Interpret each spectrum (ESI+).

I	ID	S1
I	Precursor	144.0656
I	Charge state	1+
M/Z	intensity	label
69.0339	1.00	C4H5O+ (loss of C2H5NO2)
84.9598	0.55
85.0285	0.05	C4H5O2+ (loss of C2H5NO)
98.0601	0.07	C5H8NO+ (loss of CH2O2)
98.0965	0.05
99.0441	0.09	C5H7O2+ (loss of CH3NO)
102.9703	0.16
120.9809	0.08
122.0193	0.09
144.0657	0.04	C6H10NO3+ precursor
ID: The ion is C6H10NO3+. Observed at 0.5 min.

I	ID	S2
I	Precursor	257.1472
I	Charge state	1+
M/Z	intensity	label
84.9598	0.11
89.0598	0.10	C4H9O2+
102.9702	0.03
104.1067	0.16	C5H14NO+
140.0682	1.00	C5H11NNaO2+
190.0747	0.04
216.0544	0.08
234.0646	0.13
234.9523	0.12
257.1464	0.03	C10H22N2NaO4+ precursor
ID: The ion is C10H22N2NaO4+. Observed at 1.0 min.

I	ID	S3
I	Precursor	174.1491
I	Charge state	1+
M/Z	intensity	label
56.0500	0.27	C3H6N+
86.0965	1.00	C5H12N+ (loss of C4H8O2)
92.9000	0.19
102.0551	0.63	C4H8NO2+ (loss of C5H12)
113.0598	0.28
128.1433	0.49	C8H18N+ (loss of CH2O2)
130.0395	0.21
150.0145	0.20
151.9377	0.84
174.1489	0.43	C9H20NO2+ precursor
ID: C9H20NO2+; most likely C9H19NO2 as [M+H]+. No structure assigned. Observed at 0.6 min.

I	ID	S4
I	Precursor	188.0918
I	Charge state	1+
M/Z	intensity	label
56.9653	0.04
67.0546	0.04
71.0495	1.00	C4H7O+
76.0396	0.28	C2H6NO2+
84.9599	0.04
113.0597	0.18	C6H9O2+ (loss of C2H5NO2)
131.0703	0.06	C6H11O3+ (loss of C2H3NO)
142.0864	0.13	C7H12NO2+ (loss of CH2O2)
170.0812	0.07	C8H12NO3+ (loss of H2O)
188.0925	0.12	C8H14NO4+ precursor
ID: The ion is C8H14NO4+. Observed at 0.5 min.
Candidates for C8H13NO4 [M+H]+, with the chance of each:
- CCCC(=O)CC(=O)NCC(=O)O (in silico): 0.08
- 2-[[2-(oxolan-2-yl)acetyl]amino]acetic acid, O=C(O)CNC(=O)CC1CCCO1: 0.07
- other: 0.85

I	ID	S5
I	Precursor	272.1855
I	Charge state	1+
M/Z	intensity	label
58.0656	1.00	C3H8N+
81.0700	0.10	C6H9+
84.9598	0.23
123.1169	0.29	C9H15+
140.1433	0.11	C9H18N+
143.0160	0.10
192.9108	0.26
248.8994	0.17
266.9116	0.11
272.1854	0.96	C14H26NO4+ precursor
ID: C14H26NO4+; most likely C14H25NO4 as [M+H]+. No structure assigned. Observed at 2.3 min.
Candidates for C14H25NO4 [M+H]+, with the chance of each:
- COC(=O)CCC(=O)OC1CC(C)(C)NC(C)(C)C1: 0.30
- CC1(C)CC(OC(=O)CCCC(=O)O)CC(C)(C)N1: 0.28
- CC(CC(=O)OC1CC(C)(C)NC(C)(C)C1)C(=O)O: 0.04
- other: 0.38

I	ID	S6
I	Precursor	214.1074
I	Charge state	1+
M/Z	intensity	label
83.0858	0.43	C6H11+
84.9599	0.46
88.0758	0.23	C4H10NO+
111.0806	0.31	C7H11O+
158.9281	0.23
168.1022	0.34	C9H14NO2+ (loss of CH2O2)
175.0967	1.00	C8H15O4+ (loss of C2HN)
176.9383	0.59
194.9491	0.22
204.9337	0.32
ID: Best structure, with high confidence: Suberyl glycine, O=C(O)CCCCCCC(=O)NCC(=O)O (C10H17NO5, [M+H-H2O]+). Observed at 2.0 min.
Candidates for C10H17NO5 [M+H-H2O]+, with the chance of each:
- Suberyl glycine, O=C(O)CCCCCCC(=O)NCC(=O)O: 0.91
- other: 0.09

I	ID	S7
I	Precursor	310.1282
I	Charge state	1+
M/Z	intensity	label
84.0446	0.34	C4H6NO+
120.0809	0.87	C8H10N+
132.0807	0.25	C9H10N+
136.0758	0.93	C8H10NO+
165.0548	1.00	C9H9O3+
166.0864	0.56	C9H12NO2+
182.0813	0.74	C9H12NO3+
264.1229	0.36	C14H18NO4+ (loss of CH2O2)
292.1176	0.44	C15H18NO5+ (loss of H2O)
310.1286	0.37	C15H20NO6+ precursor
ID: The ion is C15H20NO6+. Observed at 0.5 min.

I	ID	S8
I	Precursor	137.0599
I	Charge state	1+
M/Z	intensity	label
55.9349	0.59
56.9653	0.22
81.0701	1.00	C6H9+ (loss of C2O2)
91.0543	0.59	C7H7+ (loss of CH2O2)
93.0700	0.24	C7H9+ (loss of CO2)
109.0650	0.67	C7H9O+ (loss of CO)
114.9709	0.29
119.0494	0.32	C8H7O+ (loss of H2O)
128.9509	0.82
137.0599	0.51	C8H9O2+ precursor
ID: The ion is C8H9O2+. Observed at 2.4 min.
Candidates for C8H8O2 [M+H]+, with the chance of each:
- 2,5-Dimethyl-1,4-benzoquinone, CC1=CC(=O)C(C)=CC1=O: 0.15
- Phenylacetic acid, O=C(O)Cc1ccccc1: 0.05
- other: 0.80

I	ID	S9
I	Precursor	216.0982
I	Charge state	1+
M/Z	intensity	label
74.0603	0.18	C3H8NO+
80.9481	0.20
90.9768	0.05
98.9191	0.05
140.0819	0.16	C6H10N3O+ (loss of C2H4O3)
184.0720	0.07	C7H10N3O3+ (loss of CH4O)
186.0875	0.68	C7H12N3O3+ (loss of CH2O)
188.1030	0.05	C7H14N3O3+ (loss of CO)
198.0877	0.09	C8H12N3O3+ (loss of H2O)
216.0983	1.00	C8H14N3O4+ precursor
ID: The ion is C8H14N3O4+. Observed at 0.3 min.

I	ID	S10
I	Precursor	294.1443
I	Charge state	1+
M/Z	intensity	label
81.0702	0.06	C6H9+
90.0550	0.31	C3H8NO2+
102.0913	0.12	C5H12NO+
123.1171	0.10	C9H15+
132.0768	1.00	C4H10N3O2+
162.0914	0.16	C10H12NO+
193.1385	0.10
202.1079	0.10	C9H16NO4+ (loss of C5H4N2)
211.0278	0.08
276.1345	0.03
ID: Formula only (level 4): C14H19N3O4, [M+H]+. Observed at 2.3 min.

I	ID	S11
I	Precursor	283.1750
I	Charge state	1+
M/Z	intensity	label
55.0548	0.05	C4H7+
69.0701	0.08	C5H9+
81.0699	0.08	C6H9+
83.0857	0.07	C6H11+
89.0597	1.00	C4H9O2+ from *CCOCCO
95.0856	0.15	C7H11+
97.1010	0.05	C7H13+
133.0858	0.44	C6H13O3+ from *CCOCCOCCO
149.1328	0.06	C11H17+
232.9287	0.06
ID: Best structure, with high confidence: Hexaethylene glycol, OCCOCCOCCOCCOCCOCCO (C12H26O7, [M+H]+). Observed at 1.7 min.
Candidates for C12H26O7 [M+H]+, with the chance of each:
- Hexaethylene glycol, OCCOCCOCCOCCOCCOCCO: 0.91
- other: 0.09

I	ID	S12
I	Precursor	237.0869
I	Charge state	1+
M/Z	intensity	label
94.0652	0.11	C6H8N+
118.0652	0.09	C8H8N+
136.0758	0.23	C8H10NO+
146.0602	1.00	C9H8NO+ (loss of C2H5NO3)
150.0550	0.07	C8H8NO2+ (loss of C3H5NO2)
157.0764	0.13	C10H9N2+ (loss of CH4O4)
174.0551	0.17	C10H8NO2+ (loss of CH5NO2)
192.0656	0.18	C10H10NO3+ (loss of CH3NO)
202.0501	0.07	C11H8NO3+ (loss of H2O + NH3)
203.0816	0.20
ID: C11H13N2O4+; most likely C11H12N2O4 as [M+H]+. No structure assigned. Observed at 0.5 min.
Candidates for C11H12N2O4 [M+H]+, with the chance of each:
- O=C(O)C1CC2(OO)c3ccccc3NC2N1: 0.22
- NC(CC12OOC1Nc1ccccc12)C(=O)O: 0.11
- Formylkynurenine, NC(CC(=O)c1ccccc1NC=O)C(=O)O: 0.08
- O=C(O)C1CC2c3ccccc3N(O)C2(O)N1: 0.07
- 2-amino-3-[(3S)-3-hydroperoxyindol-3-yl]propanoic acid, NC(CC1(OO)C=Nc2ccccc21)C(=O)O: 0.06
- other: 0.46
